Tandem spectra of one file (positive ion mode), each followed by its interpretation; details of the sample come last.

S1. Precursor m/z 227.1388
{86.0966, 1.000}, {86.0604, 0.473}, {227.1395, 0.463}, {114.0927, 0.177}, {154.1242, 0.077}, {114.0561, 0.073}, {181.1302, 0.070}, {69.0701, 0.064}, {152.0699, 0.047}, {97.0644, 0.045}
Likely formula C11H18N2O3 ([M+H]+, ion C11H19N2O3+). It comes off at 4.0 min.
Ranked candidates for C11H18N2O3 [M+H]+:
  cyclo(L-Leu-L-4-Hyp), CC(C)CC1NC(=O)C2CC(O)CN2C1=O 0.15
  CC(C)CC1NC(=O)C2C(O)CCN2C1=O 0.11
  CCC(C)C1NC(=O)C2CC(O)CN2C1=O 0.06
  CCC(C)C1NC(=O)C2C(O)CCN2C1=O 0.04
  CC(C)CC1N=C(O)C2CCC(O)N2C1=O 0.03
  other 0.61
Assigned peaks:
  227.1395 = precursor
  152.0699 = C8H10NO2+ (loss of C3H9NO)
  97.0644 = C6H9O+ (loss of C5H10N2O2)
  86.0966 = C5H12N+ (loss of C6H7NO3)
  86.0604 = C4H8NO+ (loss of C7H11NO2)
  69.0701 = C5H9+ (loss of C6H10N2O3)

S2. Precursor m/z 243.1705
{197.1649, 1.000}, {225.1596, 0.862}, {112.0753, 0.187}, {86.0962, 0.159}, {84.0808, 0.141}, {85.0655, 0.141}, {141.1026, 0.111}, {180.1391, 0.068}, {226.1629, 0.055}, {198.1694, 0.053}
Likely formula C12H22N2O3 ([M+H]+, ion C12H23N2O3+). Likely class: Carboxylic acids and derivatives. It comes off at 3.8 min.
Assigned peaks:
  225.1596 = C12H21N2O2+ (loss of H2O)
  197.1649 = C11H21N2O+ (loss of CH2O2)
  180.1391 = C11H18NO+ (loss of CH5NO2)
  141.1026 = C7H13N2O+ (loss of C5H10O2)
  112.0753 = C6H10NO+ (loss of C6H13NO2)
  86.0962 = C5H12N+ (loss of C7H11NO3)
  85.0655 = C5H9O+ (loss of C7H14N2O2)
  84.0808 = C5H10N+ (loss of C7H13NO3)

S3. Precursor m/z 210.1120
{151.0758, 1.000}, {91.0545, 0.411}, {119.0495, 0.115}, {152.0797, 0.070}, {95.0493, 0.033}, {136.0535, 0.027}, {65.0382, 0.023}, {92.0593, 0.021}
C11H15NO3, [M+H]+, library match (level 2). SMILES COc1cc(CCNC(C)=O)ccc1O. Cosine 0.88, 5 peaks. It comes off at 3.5 min.
Assigned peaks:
  151.0758 = C9H11O2+ from *CCc1ccc(O)c(OC)c1
  119.0495 = C8H7O+ (loss of C3H9NO2)
  95.0493 = C6H7O+ (loss of C5H9NO2)
  91.0545 = C7H7+ benzyl/tropylium

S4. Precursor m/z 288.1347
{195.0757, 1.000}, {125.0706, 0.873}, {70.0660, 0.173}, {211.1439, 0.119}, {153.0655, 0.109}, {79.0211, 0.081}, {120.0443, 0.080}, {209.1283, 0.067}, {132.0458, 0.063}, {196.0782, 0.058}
Composition C15H18N3O3+; not identified further. It comes off at 4.4 min.
Assigned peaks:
  195.0757 = C9H11N2O3+ (loss of C6H7N)
  153.0655 = C7H9N2O2+ (loss of C8H9NO)
  125.0706 = C6H9N2O+ (loss of C9H9NO2)
  120.0443 = C7H6NO+ (loss of C8H12N2O2)
  70.0660 = C4H8N+

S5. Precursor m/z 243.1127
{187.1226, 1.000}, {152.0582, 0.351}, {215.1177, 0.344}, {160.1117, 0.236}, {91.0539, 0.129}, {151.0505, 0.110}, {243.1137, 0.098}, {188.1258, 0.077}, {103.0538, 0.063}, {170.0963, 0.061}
Composition C14H15N2O2+; not identified further. It comes off at 4.6 min.
Assigned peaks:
  243.1137 = precursor
  215.1177 = C13H15N2O+ (loss of CO)
  187.1226 = C12H15N2+ (loss of C2O2)
  170.0963 = C12H12N+ (loss of C2H3NO2)
  160.1117 = C11H14N+ (loss of C3HNO2)
  152.0582 = C7H8N2O2+•
  151.0505 = C7H7N2O2+ (loss of C7H8)
  103.0538 = C8H7+ (loss of C6H8N2O2)
  91.0539 = C7H7+ (loss of C7H8N2O2)

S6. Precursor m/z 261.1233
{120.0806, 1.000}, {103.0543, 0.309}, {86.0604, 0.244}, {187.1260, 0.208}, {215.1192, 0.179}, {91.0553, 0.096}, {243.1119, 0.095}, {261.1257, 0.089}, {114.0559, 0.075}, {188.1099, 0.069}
Level 3: C14H16N2O3 | [M+H]+ | cyclo(-L-Phe-D-6-Hyp) or isomer | O=C1C(Cc2ccccc2)NC(=O)C2(O)CCCN12. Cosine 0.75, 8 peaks. It comes off at 4.6 min.
Assigned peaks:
  261.1257 = precursor
  215.1192 = C13H15N2O+ (loss of CH2O2)
  120.0806 = C8H10N+ (loss of C6H7NO3)
  114.0559 = C5H8NO2+ (loss of C9H9NO)
  103.0543 = C8H7+ (loss of C6H10N2O3)
  86.0604 = C4H8NO+ (loss of C10H9NO2)

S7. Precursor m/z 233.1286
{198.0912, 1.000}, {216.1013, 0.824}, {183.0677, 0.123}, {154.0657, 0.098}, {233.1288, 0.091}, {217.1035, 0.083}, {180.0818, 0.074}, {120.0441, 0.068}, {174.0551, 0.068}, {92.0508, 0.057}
Likely formula C13H16N2O2 ([M+H]+, ion C13H17N2O2+). It comes off at 3.8 min.
Assigned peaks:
  233.1288 = precursor
  216.1013 = C13H14NO2+ (loss of NH3)
  198.0912 = C13H12NO+ (loss of H2O + NH3)
  183.0677 = C12H9NO+•
  180.0818 = C13H10N+ (loss of 2 H2O + NH3)
  174.0551 = C10H8NO2+ (loss of C3H9N)
  154.0657 = C11H8N+ (loss of C2H9NO2)
  120.0441 = C7H6NO+ (loss of C6H11NO)

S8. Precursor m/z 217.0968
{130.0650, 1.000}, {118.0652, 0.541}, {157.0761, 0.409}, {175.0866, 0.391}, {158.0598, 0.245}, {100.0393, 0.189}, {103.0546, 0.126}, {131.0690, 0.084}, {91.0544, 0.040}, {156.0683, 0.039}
Composition C12H13N2O2+; not identified further. It comes off at 4.6 min.
Assigned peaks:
  175.0866 = C10H11N2O+ (loss of C2H2O)
  158.0598 = C10H8NO+ (loss of C2H5NO)
  157.0761 = C10H9N2+ (loss of C2H4O2)
  130.0650 = C9H8N+ (loss of C3H5NO2)
  118.0652 = C8H8N+ (loss of C4H5NO2)
  103.0546 = C8H7+ (loss of C4H6N2O2)
  100.0393 = C4H6NO2+ (loss of C8H7N)
  91.0544 = C7H7+ (loss of C5H6N2O2)

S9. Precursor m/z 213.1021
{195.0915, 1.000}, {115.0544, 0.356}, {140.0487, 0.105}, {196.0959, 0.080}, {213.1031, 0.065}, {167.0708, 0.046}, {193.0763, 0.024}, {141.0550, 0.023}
Likely formula C13H12N2O ([M+H]+, ion C13H13N2O+). It comes off at 4.4 min.
Ranked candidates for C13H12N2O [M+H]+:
  Cordysinin C, CC(O)c1nccc2c1[nH]c1ccccc12 0.49
  2-(9H-beta-Carbolin-1-yl)ethanol, OCCc1nccc2c1[nH]c1ccccc12 0.07
  2-(1H-perimidin-2-yl)ethanol, OCCC1=Nc2cccc3cccc(c23)N1 0.06
  1-(1H-perimidin-2-yl)ethanol, CC(O)C1=Nc2cccc3cccc(c23)N1 0.05
  other 0.33
Assigned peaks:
  213.1031 = precursor
  195.0915 = C13H11N2+ (loss of H2O)
  140.0487 = C10H6N+ (loss of C3H7NO)
  115.0544 = C9H7+ (loss of C4H6N2O)

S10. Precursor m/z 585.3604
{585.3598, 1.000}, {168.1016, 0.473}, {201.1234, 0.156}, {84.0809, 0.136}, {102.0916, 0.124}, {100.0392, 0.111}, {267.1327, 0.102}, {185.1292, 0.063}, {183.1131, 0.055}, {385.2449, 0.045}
Likely formula C27H48N6O8 ([M+H]+, ion C27H49N6O8+). It comes off at 4.5 min.
Ranked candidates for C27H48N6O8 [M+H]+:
  dehydroxynocardamine, O=C1CCC(O)=NCCCCCN=C(O)CCC(O)=NCCCCCN(O)C(=O)CCC(O)=NCCCCCN1O 0.30
  O=C1CCC(=O)NCCCCCN(O)C(=O)CCC(=O)NCCCCCNC(=O)CCC(=O)N(O)CCCCCN1 (in silico) 0.09
  other 0.61
Assigned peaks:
  585.3598 = precursor
  385.2449 = C18H33N4O5+
  201.1234 = C9H17N2O3+
  185.1292 = C9H17N2O2+
  183.1131 = C9H15N2O2+
  168.1016 = C9H14NO2+
  102.0916 = C5H12NO+
  100.0392 = C4H6NO2+
  84.0809 = C5H10N+

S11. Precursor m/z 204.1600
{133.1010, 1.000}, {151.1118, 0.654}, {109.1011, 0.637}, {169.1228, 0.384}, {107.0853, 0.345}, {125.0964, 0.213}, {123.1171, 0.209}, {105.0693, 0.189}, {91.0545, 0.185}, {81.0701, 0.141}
Level 3: related to the [M+NH4]+ ion of 5-(6-Methyl-6-hydroxyheptyl)furan-2(5H)-one, CC(C)(O)CCCCCC1C=CC(=O)O1, with -C2H2 (-26.0157 Da). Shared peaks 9, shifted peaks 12. Formula C10H18O3, [M+NH4]+. The scaffold is a hypothesis. It comes off at 5.1 min.
Assigned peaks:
  169.1228 = C10H17O2+ (loss of H2O + NH3)
  151.1118 = C10H15O+ (loss of 2 H2O + NH3)
  133.1010 = C10H13+ (loss of H9NO3)
  123.1171 = C9H15+ (loss of CH7NO3)
  109.1011 = C8H13+ (loss of C2H9NO3)
  107.0853 = C8H11+ (loss of C2H11NO3)
  105.0693 = C8H9+ (loss of C2H13NO3)
  91.0545 = C7H7+ (loss of C3H15NO3)
  81.0701 = C6H9+ (loss of C4H13NO3)

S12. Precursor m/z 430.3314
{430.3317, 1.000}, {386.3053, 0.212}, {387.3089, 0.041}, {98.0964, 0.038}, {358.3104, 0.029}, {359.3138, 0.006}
Composition C27H44NO3+; not identified further. It comes off at 4.8 min.
Assigned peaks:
  430.3317 = precursor
  386.3053 = C25H40NO2+ (loss of C2H4O)
  358.3104 = C24H40NO+ (loss of C3H4O2)
  98.0964 = C6H12N+

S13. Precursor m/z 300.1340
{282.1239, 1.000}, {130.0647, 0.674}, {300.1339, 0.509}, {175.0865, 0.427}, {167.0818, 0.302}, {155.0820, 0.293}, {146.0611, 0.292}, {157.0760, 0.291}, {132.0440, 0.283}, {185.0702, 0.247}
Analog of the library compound (CC(C)CC1NC(=O)C2CC3(O)c4ccccc4NC3N2C1=O); mass difference -16.0313, -CH4. 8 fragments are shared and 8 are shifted. Ion C16H18N3O3+, neutral C16H17N3O3. The formula is firmer than the structure. It comes off at 3.9 min.
Assigned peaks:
  300.1339 = precursor
  282.1239 = C16H16N3O2+ (loss of H2O)
  185.0702 = C11H9N2O+ (loss of C5H9NO2)
  175.0865 = C10H11N2O+ (loss of C6H7NO2)
  167.0818 = C8H11N2O2+ (loss of C8H7NO)
  157.0760 = C10H9N2+ (loss of C6H9NO3)
  155.0820 = C7H11N2O2+ (loss of C9H7NO)
  132.0440 = C8H6NO+ (loss of C8H12N2O2)
  130.0647 = C9H8N+ (loss of C7H10N2O3)

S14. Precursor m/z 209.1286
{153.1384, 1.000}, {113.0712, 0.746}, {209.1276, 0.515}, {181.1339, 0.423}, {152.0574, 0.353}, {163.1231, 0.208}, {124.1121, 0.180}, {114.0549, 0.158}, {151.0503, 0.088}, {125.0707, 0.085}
Composition C11H17N2O2+; not identified further. It comes off at 4.0 min.
Assigned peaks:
  209.1276 = precursor
  181.1339 = C10H17N2O+ (loss of CO)
  163.1231 = C10H15N2+ (loss of CH2O2)
  153.1384 = C9H17N2+ (loss of C2O2)
  152.0574 = C7H8N2O2+•
  151.0503 = C7H7N2O2+ (loss of C4H10)
  125.0707 = C6H9N2O+ (loss of C5H8O)
  124.1121 = C8H14N+ (loss of C3H3NO2)
  114.0549 = C5H8NO2+ (loss of C6H9N)
  113.0712 = C5H9N2O+ (loss of C6H8O)

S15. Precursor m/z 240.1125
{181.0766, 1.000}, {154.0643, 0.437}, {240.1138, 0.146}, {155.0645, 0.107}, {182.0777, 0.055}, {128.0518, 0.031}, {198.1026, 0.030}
Likely formula C14H13N3O ([M+H]+, ion C14H14N3O+). It comes off at 4.0 min.
Ranked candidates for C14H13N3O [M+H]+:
  CC(=O)NCc1nccc2c1[nH]c1ccccc12 (in silico) 0.17
  N-[3-(5-cyano-1H-indol-3-yl)prop-2-enyl]acetamide, CC(=O)NCC=Cc1c[nH]c2ccc(C#N)cc12 0.04
  other 0.79
Assigned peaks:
  240.1138 = precursor
  181.0766 = C12H9N2+ (loss of C2H5NO)
  154.0643 = C11H8N+ (loss of C3H6N2O)

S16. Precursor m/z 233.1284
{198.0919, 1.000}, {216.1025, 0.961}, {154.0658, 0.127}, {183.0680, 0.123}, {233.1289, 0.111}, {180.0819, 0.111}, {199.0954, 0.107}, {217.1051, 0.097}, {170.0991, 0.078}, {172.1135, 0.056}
Likely formula C13H16N2O2 ([M+H]+, ion C13H17N2O2+). It comes off at 4.2 min.
Assigned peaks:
  233.1289 = precursor
  216.1025 = C13H14NO2+ (loss of NH3)
  198.0919 = C13H12NO+ (loss of H2O + NH3)
  183.0680 = C12H9NO+•
  180.0819 = C13H10N+ (loss of 2 H2O + NH3)
  154.0658 = C11H8N+ (loss of C2H9NO2)

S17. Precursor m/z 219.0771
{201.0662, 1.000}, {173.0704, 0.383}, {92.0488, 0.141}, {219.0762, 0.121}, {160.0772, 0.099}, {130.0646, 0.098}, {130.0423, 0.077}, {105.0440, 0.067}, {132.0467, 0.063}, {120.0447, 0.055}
Formula only (level 4): C11H10N2O3, [M+H]+. It comes off at 3.8 min.
Assigned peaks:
  219.0762 = precursor
  201.0662 = C11H9N2O2+ (loss of H2O)
  173.0704 = C10H9N2O+ (loss of CH2O2)
  130.0646 = C9H8N+ (loss of C2H3NO3)
  120.0447 = C7H6NO+ (loss of C4H5NO2)
  105.0440 = C6H5N2+ (loss of C5H6O3)
  92.0488 = C6H6N+ (loss of C5H5NO3)

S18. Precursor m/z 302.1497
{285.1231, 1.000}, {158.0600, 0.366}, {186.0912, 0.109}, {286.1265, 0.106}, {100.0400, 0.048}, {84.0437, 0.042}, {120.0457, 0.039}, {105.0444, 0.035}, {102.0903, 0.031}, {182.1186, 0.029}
Composition C16H20N3O3+; not identified further. It comes off at 5.2 min.
Assigned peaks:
  285.1231 = C16H17N2O3+ (loss of NH3)
  186.0912 = C12H12NO+ (loss of C4H8N2O2)
  158.0600 = C10H8NO+ (loss of C6H12N2O2)
  100.0400 = C4H6NO2+
  84.0437 = C4H6NO+

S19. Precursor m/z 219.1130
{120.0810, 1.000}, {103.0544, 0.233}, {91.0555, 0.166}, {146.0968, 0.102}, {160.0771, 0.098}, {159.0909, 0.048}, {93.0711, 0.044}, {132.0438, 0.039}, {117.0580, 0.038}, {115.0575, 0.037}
Likely formula C12H14N2O2 ([M+H]+, ion C12H15N2O2+). It comes off at 3.8 min.
Ranked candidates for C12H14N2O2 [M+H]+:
  Cyclo(L-Phe-Ala), CC1NC(=O)C(Cc2ccccc2)NC1=O 0.45
  other 0.55
Assigned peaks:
  159.0909 = C10H11N2+ (loss of C2H4O2)
  146.0968 = C10H12N+ (loss of C2H3NO2)
  120.0810 = C8H10N+ (loss of C4H5NO2)
  103.0544 = C8H7+ (loss of C4H8N2O2)

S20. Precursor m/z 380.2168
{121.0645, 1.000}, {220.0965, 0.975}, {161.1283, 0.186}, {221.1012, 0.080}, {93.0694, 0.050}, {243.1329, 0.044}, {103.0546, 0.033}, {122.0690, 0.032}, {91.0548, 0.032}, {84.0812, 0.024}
Likely formula C19H29N3O5 ([M+H]+, ion C19H30N3O5+). Likely class: Phenols. It comes off at 4.5 min.
Assigned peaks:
  243.1329 = C11H19N2O4+ (loss of C8H11NO)
  220.0965 = C12H14NO3+ (loss of C7H16N2O2)
  161.1283 = C7H17N2O2+
  121.0645 = C8H9O+
  93.0694 = C7H9+

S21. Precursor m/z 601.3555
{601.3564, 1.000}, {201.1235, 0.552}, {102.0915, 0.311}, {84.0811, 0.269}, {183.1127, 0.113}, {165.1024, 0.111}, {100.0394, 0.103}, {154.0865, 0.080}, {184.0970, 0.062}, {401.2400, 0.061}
Neutral formula C27H48N6O9 ([M+H]+); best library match deferrioxamine E, SMILES O=C1CCC(=O)N(O)CCCCCNC(=O)CCC(=O)N(O)CCCCCNC(=O)CCC(=O)N(O)CCCCCN1. Regioisomers cannot be ruled out by MS2. It comes off at 4.7 min.
Assigned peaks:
  601.3564 = precursor
  401.2400 = C18H33N4O6+
  201.1235 = C9H17N2O3+
  184.0970 = C9H14NO3+
  183.1127 = C9H15N2O2+
  165.1024 = C9H13N2O+
  154.0865 = C8H12NO2+
  102.0915 = C5H12NO+
  100.0394 = C4H6NO2+
  84.0811 = C5H10N+

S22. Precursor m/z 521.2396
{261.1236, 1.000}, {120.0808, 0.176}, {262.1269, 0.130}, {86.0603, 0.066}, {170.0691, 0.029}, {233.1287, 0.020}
Composition C28H33N4O6+; not identified further. It comes off at 3.9 min.
Assigned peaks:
  261.1236 = C14H17N2O3+
  120.0808 = C8H10N+
  86.0603 = C4H8NO+

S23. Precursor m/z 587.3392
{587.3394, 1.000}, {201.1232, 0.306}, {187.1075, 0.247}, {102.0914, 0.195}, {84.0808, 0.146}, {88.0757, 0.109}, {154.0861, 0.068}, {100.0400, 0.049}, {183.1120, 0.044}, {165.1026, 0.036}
C26H46N6O9, seen as [M+H]+. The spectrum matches desmethylenylnocardamine, O=C1CCC(=O)N(O)CCCCCNC(=O)CCC(=O)N(O)CCCCNC(=O)CCC(=O)N(O)CCCCCN1 (MSI level 2). It comes off at 4.4 min.
Assigned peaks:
  587.3394 = precursor
  201.1232 = C9H17N2O3+
  187.1075 = C8H15N2O3+
  183.1120 = C9H15N2O2+
  165.1026 = C9H13N2O+
  154.0861 = C8H12NO2+
  102.0914 = C5H12NO+
  100.0400 = C4H6NO2+
  88.0757 = C4H10NO+
  84.0808 = C5H10N+

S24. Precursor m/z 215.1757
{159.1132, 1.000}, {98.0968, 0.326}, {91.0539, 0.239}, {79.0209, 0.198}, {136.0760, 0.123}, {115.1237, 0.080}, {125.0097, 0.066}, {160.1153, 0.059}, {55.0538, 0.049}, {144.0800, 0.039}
Likely formula C11H22N2O2 ([M+H]+, ion C11H23N2O2+). It comes off at 3.4 min.
Assigned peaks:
  159.1132 = C7H15N2O2+ (loss of C4H8)
  115.1237 = C6H15N2+ (loss of C5H8O2)
  98.0968 = C6H12N+ (loss of C5H11NO2)
  91.0539 = C7H7+ (loss of C4H16N2O2)
  55.0538 = C4H7+ (loss of C7H16N2O2)

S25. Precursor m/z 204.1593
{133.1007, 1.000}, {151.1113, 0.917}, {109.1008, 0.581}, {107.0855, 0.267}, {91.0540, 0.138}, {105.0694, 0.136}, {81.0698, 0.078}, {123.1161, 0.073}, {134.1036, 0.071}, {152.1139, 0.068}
Likely formula C10H18O3 ([M+NH4]+, ion C10H22NO3+). It comes off at 4.7 min.
Assigned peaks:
  151.1113 = C10H15O+ (loss of 2 H2O + NH3)
  133.1007 = C10H13+ (loss of H9NO3)
  123.1161 = C9H15+ (loss of CH7NO3)
  109.1008 = C8H13+ (loss of C2H9NO3)
  107.0855 = C8H11+ (loss of C2H11NO3)
  105.0694 = C8H9+ (loss of C2H13NO3)
  91.0540 = C7H7+ (loss of C3H15NO3)
  81.0698 = C6H9+ (loss of C4H13NO3)

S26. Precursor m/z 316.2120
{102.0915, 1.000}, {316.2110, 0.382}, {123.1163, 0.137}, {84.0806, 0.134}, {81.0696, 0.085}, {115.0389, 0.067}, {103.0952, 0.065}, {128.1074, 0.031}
Likely formula C16H29NO5 ([M+H]+, ion C16H30NO5+). Likely class: Fatty Acyls. It comes off at 3.6 min.
Ranked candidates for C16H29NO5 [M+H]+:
  COC(=O)CCC(=O)OCCN1C(C)(C)CC(O)CC1(C)C 0.11
  CC1(C)CC(OC(=O)CCCC(=O)O)CC(C)(C)N1CCO (in silico) 0.03
  COC(=O)CCC(=O)OC1CC(C)(C)N(CCO)C(C)(C)C1 (in silico) 0.03
  other 0.83
Assigned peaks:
  316.2110 = precursor
  123.1163 = C9H15+ (loss of C7H15NO5)
  115.0389 = C5H7O3+
  102.0915 = C5H12NO+
  84.0806 = C5H10N+
  81.0696 = C6H9+

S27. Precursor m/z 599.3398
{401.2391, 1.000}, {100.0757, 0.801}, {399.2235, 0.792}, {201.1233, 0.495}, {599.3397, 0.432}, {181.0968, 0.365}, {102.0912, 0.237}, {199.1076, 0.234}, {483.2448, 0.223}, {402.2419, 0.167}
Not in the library, but it fragments like desmethylenylnocardamine (O=C1CCC(=O)N(O)CCCCCNC(=O)CCC(=O)N(O)CCCCNC(=O)CCC(=O)N(O)CCCCCN1) offset by +12.0000 = +C. (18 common, 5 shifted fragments) That gives C27H46N6O9 ([M+H]+). Treat the relationship as a lead only. It comes off at 5.0 min.
Assigned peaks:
  599.3397 = precursor
  401.2391 = C18H33N4O6+ (loss of C9H14N2O3)
  399.2235 = C18H31N4O6+
  201.1233 = C9H17N2O3+
  199.1076 = C9H15N2O3+
  181.0968 = C9H13N2O2+
  102.0912 = C5H12NO+
  100.0757 = C5H10NO+

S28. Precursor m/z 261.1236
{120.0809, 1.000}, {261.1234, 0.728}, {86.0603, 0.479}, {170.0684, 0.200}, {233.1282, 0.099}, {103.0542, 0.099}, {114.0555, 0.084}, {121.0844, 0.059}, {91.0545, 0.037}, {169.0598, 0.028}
Composition C14H17N2O3+; not identified further. Likely class: Carboxylic acids and derivatives. It comes off at 3.9 min.
Assigned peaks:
  261.1234 = precursor
  233.1282 = C13H17N2O2+ (loss of CO)
  170.0684 = C7H10N2O3+•
  120.0809 = C8H10N+ (loss of C6H7NO3)
  114.0555 = C5H8NO2+ (loss of C9H9NO)
  103.0542 = C8H7+ (loss of C6H10N2O3)
  86.0603 = C4H8NO+ (loss of C10H9NO2)

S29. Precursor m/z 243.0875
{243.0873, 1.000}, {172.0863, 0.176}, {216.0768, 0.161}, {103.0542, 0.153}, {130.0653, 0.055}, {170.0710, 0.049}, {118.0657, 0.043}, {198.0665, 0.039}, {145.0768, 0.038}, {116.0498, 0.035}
[M+H]+ of lumichrome (C12H10N4O2); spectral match. Cc1cc2nc3[nH]c(=O)[nH]c(=O)c3nc2cc1C. It comes off at 5.3 min.
Assigned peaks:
  243.0873 = precursor
  216.0768 = C11H10N3O2+ (loss of HCN)
  198.0665 = C11H8N3O+ (loss of CH3NO)
  172.0863 = C10H10N3+ (loss of C2HNO2)
  170.0710 = C10H8N3+ (loss of C2H3NO2)
  145.0768 = C9H9N2+ (loss of C3H2N2O2)
  130.0653 = C9H8N+ (loss of C3H3N3O2)
  118.0657 = C8H8N+ (loss of C4H3N3O2)
  116.0498 = C8H6N+ (loss of C4H5N3O2)
  103.0542 = C8H7+ (loss of C4H4N4O2)

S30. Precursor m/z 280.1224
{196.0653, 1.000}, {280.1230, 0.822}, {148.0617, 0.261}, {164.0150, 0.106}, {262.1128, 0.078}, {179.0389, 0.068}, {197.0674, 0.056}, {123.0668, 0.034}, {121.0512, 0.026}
Likely formula C12H17N5OS ([M+H]+, ion C12H18N5OS+). It comes off at 4.4 min.
Assigned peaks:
  280.1230 = precursor
  262.1128 = C12H16N5S+ (loss of H2O)
  196.0653 = C7H10N5S+ (loss of C5H8O)
  179.0389 = C7H7N4S+ (loss of C5H11NO)
  164.0150 = C6H4N4S+•
  148.0617 = C6H6N5+ (loss of C6H12OS)

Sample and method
Species: Streptomyces sp. BRA-346
MS platform: ESI-qQTOF Impact II
Preparation in this study: Cultures 7 days at 28 C, ethyl acetate extraction; 2 ul injected on BEH C18 column, water/acetonitrile gradient with formic acid; Bruker Impact II QqTOF, positive mode, data-dependent MS/MS.
Method: positive mode UPLC-MS/MS
Extract: ethyl acetate crude extract
Medium: A1
Study: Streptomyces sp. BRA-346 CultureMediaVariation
Tags: Marine Bacteria, Epoxyketone peptides, Proteasome inhibitors, Lipopeptides, Metabolomics, NP3_MS_Workflow
